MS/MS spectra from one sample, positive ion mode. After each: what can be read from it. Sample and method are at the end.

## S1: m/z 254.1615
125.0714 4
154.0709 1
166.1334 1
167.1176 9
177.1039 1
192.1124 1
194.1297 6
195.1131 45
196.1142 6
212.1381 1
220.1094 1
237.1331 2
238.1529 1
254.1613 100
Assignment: Composition C11H20N5O2+; not identified further. Class: Carboxylic acids and derivatives. (p = 1.00). Retention 0.5 min.

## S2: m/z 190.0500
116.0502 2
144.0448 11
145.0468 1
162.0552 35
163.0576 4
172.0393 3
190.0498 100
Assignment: Composition C10H8NO3+; not identified further. Class: Quinolines and derivatives. (p = 1.00). Retention 2.3 min.

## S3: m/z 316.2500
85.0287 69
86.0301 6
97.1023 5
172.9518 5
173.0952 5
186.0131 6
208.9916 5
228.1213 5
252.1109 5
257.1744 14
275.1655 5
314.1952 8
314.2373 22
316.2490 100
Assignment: Lipid: CAR 10:0 (C17H33NO4, [M+H]+). Retention 4.7 min.

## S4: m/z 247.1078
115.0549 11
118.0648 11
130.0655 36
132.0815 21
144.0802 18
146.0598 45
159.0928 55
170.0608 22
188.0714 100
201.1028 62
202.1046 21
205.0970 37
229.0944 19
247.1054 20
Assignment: Putatively N-Acetyltryptophan (C13H14N2O3, [M+H]+): CC(O)=NC(Cc1c[nH]c2ccccc12)C(=O)O. Retention 3.1 min.

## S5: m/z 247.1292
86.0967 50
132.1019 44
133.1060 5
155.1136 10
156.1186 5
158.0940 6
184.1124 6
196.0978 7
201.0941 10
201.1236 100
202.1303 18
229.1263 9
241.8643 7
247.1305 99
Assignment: C10H19N2O5+; most likely C10H18N2O5 as [M+H]+. No structure assigned. (p = 0.96). Retention 1.8 min.
Chance of each structure for C10H18N2O5 [M+H]+: beta-Aspartylleucine, CC(C)CC(NC(=O)CC(N)C(=O)O)C(=O)O: 0.17; beta-Asp-Ile, CCC(C)C(NC(=O)CC(N)C(=O)O)C(=O)O: 0.11; Asp-Ile, CCC(C)C(NC(=O)C(N)CC(=O)O)C(=O)O: 0.06; aspartylleucine, CC(C)CC(NC(=O)C(N)CC(=O)O)C(=O)O: 0.04; not listed: 0.62

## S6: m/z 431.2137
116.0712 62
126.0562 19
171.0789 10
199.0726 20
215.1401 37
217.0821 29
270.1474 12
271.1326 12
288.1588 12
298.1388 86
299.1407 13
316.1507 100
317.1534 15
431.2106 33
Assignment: C18H31N4O8+; most likely C18H30N4O8 as [M+H]+. No structure assigned. (p = 0.97). Retention 2.3 min.

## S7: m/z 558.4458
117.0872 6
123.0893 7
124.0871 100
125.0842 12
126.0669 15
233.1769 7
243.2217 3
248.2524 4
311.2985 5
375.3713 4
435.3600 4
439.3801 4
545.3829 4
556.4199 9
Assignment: Not annotated. Retention 8.9 min.

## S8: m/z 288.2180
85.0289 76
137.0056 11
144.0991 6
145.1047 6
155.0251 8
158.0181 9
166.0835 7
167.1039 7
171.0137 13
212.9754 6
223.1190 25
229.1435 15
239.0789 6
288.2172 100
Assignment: Composition C15H30NO4+; not identified further. Class: Fatty Acyls. (p = 0.98). Retention 4.0 min.

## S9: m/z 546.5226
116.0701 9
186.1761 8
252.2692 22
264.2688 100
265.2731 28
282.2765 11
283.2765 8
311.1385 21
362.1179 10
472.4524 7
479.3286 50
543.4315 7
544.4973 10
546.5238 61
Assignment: Ion formula probably C36H68NO2+. Class: Sphingolipids. (p = 0.83). Retention 10.0 min.

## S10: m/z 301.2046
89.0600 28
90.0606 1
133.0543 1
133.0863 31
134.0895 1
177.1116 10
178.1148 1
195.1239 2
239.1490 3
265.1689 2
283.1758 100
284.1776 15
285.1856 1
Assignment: Not annotated. Retention 2.4 min.

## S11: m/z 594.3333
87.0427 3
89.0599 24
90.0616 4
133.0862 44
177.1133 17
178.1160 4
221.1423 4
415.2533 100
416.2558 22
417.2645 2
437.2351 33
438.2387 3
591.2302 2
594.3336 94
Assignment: C24H52NO15+; most likely C24H48O15 as [M+NH4]+. No structure assigned. Class: Organooxygen compounds. (p = 0.96). Retention 2.7 min.
Chance of each structure for C24H48O15 [M+NH4]+: OCCOCCOCCOCCOCCOCCOCCOCCOCCOC1OC(CO)C(O)C(O)C1O (in silico): 0.21; not listed: 0.79

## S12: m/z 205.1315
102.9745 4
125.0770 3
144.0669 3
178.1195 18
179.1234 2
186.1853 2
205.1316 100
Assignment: Composition C10H18N2NaO+; not identified further. (p = 0.93). Retention 3.5 min.

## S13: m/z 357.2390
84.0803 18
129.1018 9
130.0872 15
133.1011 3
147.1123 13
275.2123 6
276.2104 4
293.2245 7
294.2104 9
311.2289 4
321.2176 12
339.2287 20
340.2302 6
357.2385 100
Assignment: C18H33N2O5+; most likely C18H32N2O5 as [M+H]+. No structure assigned. (p = 0.95). Retention 4.0 min.

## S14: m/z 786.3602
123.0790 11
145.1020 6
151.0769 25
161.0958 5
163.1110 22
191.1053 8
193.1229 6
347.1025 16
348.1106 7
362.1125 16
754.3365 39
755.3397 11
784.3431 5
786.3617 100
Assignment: Rifaximin, COC1C=COC2(C)Oc3c(C)c(O)c4c(O)c(c5c(nc6cc(C)ccn65)c4c3C2=O)NC(=O)C(C)=CC=CC(C)C(O)C(C)C(O)C(C)C(OC(C)=O)C1C or a close isomer (C43H51N3O11, [M+H]+). (p = 0.95). Retention 5.8 min.
Chance of each structure for C43H51N3O11 [M+H]+: Rifaximin, COC1C=COC2(C)Oc3c(C)c(O)c4c(O)c(c5c(nc6cc(C)ccn65)c4c3C2=O)NC(=O)C(C)=CC=CC(C)C(O)C(C)C(O)C(C)C(OC(C)=O)C1C: 0.46; COC1C=COC2(C)Oc3c(C)c(O)c4c(c3C2=O)C(=N)C(Nc2ccccc2)=C(NC(=O)C(C)=CC=CC(C)C(O)C(C)C(O)C(C)C(OC(C)=O)C1C)C4=O: 0.18; CCc1ccn2c(c1)nc1c3c4c5cc(O)c3c(O)c(c12)NC(=O)C(C)=CC=CC(C)C(O)C(C)C(O)C(C)C(OC(C)=O)C(C)C(OC)C=COC(C)(O5)C4=O: 0.04; not listed: 0.32

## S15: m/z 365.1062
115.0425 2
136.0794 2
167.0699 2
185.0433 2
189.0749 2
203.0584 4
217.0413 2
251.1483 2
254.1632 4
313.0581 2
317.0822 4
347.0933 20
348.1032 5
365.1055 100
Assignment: Composition C12H22NaO11+; not identified further. (p = 0.97). Retention 0.5 min.

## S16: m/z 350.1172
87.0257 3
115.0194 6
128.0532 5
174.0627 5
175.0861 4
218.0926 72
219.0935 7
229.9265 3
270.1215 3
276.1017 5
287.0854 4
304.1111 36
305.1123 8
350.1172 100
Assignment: Ion formula probably C16H20N3O4S+. May be an in-source fragment. (p = 0.80). Retention 3.4 min.

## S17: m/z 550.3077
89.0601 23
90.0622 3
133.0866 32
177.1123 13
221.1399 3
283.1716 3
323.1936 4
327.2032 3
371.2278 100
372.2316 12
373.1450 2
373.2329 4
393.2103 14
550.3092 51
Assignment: C22H48NO14+; most likely C22H44O14 as [M+NH4]+. No structure assigned. Class: Organooxygen compounds. (p = 0.92). Retention 2.6 min.
Chance of each structure for C22H44O14 [M+NH4]+: OCCOCCOCCOCCOCCOCCOCCOCCOC1OC(CO)C(O)C(O)C1O (in silico): 0.20; not listed: 0.80

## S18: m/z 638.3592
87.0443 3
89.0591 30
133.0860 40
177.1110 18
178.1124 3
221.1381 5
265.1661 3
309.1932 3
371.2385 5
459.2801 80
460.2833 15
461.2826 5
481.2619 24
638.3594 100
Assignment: C26H56NO16+; most likely C26H52O16 as [M+NH4]+. No structure assigned. Class: Organooxygen compounds. (p = 0.95). Retention 2.8 min.
Chance of each structure for C26H52O16 [M+NH4]+: OCCOCCOCCOCCOCCOCCOCCOCCOCCOCCOC1OC(CO)C(O)C(O)C1O (in silico): 0.21; not listed: 0.79

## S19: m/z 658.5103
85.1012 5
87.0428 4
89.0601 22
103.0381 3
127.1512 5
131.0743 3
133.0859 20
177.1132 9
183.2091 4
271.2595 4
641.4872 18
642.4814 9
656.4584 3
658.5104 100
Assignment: Composition C33H72NO11+; not identified further. Class: Organooxygen compounds. (p = 0.99). Retention 6.9 min.

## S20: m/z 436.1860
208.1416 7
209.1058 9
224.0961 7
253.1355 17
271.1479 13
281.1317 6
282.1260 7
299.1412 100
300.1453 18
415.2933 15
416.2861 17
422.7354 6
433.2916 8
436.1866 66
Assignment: No annotation. Retention 4.3 min.

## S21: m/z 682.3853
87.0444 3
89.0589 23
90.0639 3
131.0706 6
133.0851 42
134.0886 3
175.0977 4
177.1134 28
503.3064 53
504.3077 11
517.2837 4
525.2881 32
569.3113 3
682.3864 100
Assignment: C28H60NO17+; most likely C28H56O17 as [M+NH4]+. No structure assigned. Class: Organooxygen compounds. (p = 0.92). Retention 2.8 min.
Chance of each structure for C28H56O17 [M+NH4]+: OCCOCCOCCOCCOCCOCCOCCOCCOCCOCCOCCOC1OC(CO)C(O)C(O)C1O (in silico): 0.22; not listed: 0.78

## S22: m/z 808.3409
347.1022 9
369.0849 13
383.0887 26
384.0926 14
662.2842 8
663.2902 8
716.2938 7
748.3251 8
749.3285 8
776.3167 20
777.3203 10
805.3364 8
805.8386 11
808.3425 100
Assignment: [M+Na]+ of C43H51N3O11. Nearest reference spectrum Rifaximin, COC1C=COC2(C)Oc3c(C)c(O)c4c(O)c(c5c(nc6cc(C)ccn65)c4c3C2=O)NC(=O)C(C)=CC=CC(C)C(O)C(C)C(O)C(C)C(OC(C)=O)C1C; the fit is partial, so an isomer is as likely. Belongs to Phenylpropanoids and polyketides / Macrolactams. Retention 5.2 min.

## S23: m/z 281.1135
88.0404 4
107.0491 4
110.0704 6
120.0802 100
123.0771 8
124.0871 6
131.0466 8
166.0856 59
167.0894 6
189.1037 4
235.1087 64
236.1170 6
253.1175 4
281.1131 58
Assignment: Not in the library, but it fragments like Glycyl-L-phenylalanine (NCC(=O)NC(Cc1ccccc1)C(=O)O) offset by +58.0055 = +C2H2O2. Ion C13H17N2O5+, neutral C13H16N2O5. The formula is firmer than the structure. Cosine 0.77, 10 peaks. Retention 2.2 min.

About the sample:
Sample origin: Homo sapiens
Acquired on: maXis impact HD
Study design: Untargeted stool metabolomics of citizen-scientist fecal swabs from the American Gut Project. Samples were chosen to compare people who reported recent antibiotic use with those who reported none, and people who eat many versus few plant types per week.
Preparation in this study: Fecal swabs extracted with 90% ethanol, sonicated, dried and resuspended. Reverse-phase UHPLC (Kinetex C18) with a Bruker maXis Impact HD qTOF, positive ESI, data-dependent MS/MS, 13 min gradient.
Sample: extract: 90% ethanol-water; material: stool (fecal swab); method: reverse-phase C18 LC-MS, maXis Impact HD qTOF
Dataset: American Gut Phase 1 - Metabolomics
